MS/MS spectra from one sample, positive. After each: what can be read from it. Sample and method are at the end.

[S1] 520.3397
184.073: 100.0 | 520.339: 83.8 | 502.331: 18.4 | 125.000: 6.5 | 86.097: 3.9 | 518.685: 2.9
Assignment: [M+H]+ of LPC 18:2, C26H50NO7P; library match, given at the level the spectrum supports. (lysophosphatidylcholine). Eluted at 69 s.
Annotated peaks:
- 520.339 = precursor
- 502.331 = C26H49NO6P+ (H2O lost)
- 184.073 = C5H15NO4P+
- 125.000 = C2H6O4P+
- 86.097 = C5H12N+

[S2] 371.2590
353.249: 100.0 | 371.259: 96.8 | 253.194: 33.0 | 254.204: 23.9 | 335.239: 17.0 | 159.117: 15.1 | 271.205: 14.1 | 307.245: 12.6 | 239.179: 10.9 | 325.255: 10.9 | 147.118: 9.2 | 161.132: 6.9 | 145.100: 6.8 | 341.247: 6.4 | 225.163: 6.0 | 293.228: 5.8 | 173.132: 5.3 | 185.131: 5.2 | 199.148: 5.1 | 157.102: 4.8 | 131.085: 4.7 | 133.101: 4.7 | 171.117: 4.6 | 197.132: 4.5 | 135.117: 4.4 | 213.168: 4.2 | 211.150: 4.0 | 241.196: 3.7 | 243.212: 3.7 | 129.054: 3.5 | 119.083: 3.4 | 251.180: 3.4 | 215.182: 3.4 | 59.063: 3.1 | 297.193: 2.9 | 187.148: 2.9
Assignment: Level 3: related to the [M+H-2H2O]+ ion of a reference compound, CC(CCC(=O)O)C1C(O)CC2C3C(O)CC4CC(O)CCC4(C)C3CCC21C, with -H2 (-2.0157 Da). (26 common, 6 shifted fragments) That gives C24H35O3+. Treat the relationship as a lead only. Eluted at 293 s.
Annotated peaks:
- 371.259 = precursor
- 353.249 = C24H33O2+ (H2O lost)
- 335.239 = C24H31O+ (2 H2O lost)
- 254.204 = C19H26+•
- 253.194 = C19H25+ (C5H10O3 lost)
- 251.180 = C19H23+ (C5H12O3 lost)
- 241.196 = C18H25+ (C6H10O3 lost)
- 239.179 = C18H23+ (C6H12O3 lost)
- 225.163 = C17H21+ (C7H14O3 lost)
- 199.148 = C15H19+ (C9H16O3 lost)
- 197.132 = C15H17+ (C9H18O3 lost)
- 187.148 = C14H19+ (C10H16O3 lost)
- 173.132 = C13H17+ (C11H18O3 lost)
- 171.117 = C13H15+
- 161.132 = C12H17+
- 159.117 = C12H15+
- 157.102 = C12H13+
- 147.118 = C11H15+
- 135.117 = C10H15+
- 133.101 = C10H13+
- 131.085 = C10H11+

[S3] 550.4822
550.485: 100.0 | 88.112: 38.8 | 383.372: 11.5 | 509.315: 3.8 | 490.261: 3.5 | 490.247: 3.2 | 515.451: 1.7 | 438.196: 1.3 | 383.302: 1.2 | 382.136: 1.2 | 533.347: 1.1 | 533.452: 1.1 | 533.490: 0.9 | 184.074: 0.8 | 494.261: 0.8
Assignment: Unassigned. Eluted at 298 s.

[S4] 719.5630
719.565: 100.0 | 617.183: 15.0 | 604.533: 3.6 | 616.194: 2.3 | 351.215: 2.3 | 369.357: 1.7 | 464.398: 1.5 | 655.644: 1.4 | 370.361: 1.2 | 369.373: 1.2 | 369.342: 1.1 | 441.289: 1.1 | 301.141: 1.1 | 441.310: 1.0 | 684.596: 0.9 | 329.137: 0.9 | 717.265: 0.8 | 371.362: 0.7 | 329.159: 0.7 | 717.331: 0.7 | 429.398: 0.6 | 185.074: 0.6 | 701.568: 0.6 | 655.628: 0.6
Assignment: Unassigned. Eluted at 504 s.

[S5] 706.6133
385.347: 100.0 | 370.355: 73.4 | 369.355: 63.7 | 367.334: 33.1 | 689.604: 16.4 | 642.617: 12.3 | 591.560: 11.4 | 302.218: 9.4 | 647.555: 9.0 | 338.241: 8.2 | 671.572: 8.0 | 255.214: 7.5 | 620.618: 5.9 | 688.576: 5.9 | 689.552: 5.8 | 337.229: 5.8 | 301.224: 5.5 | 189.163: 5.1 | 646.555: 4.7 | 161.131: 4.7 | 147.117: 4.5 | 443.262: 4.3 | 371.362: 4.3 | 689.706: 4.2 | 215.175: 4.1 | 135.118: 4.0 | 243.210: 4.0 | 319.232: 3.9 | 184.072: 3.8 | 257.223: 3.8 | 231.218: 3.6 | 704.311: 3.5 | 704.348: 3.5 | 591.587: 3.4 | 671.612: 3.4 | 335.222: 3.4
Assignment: Not annotated. Eluted at 525 s.

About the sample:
Run type: pooled QC
Dataset: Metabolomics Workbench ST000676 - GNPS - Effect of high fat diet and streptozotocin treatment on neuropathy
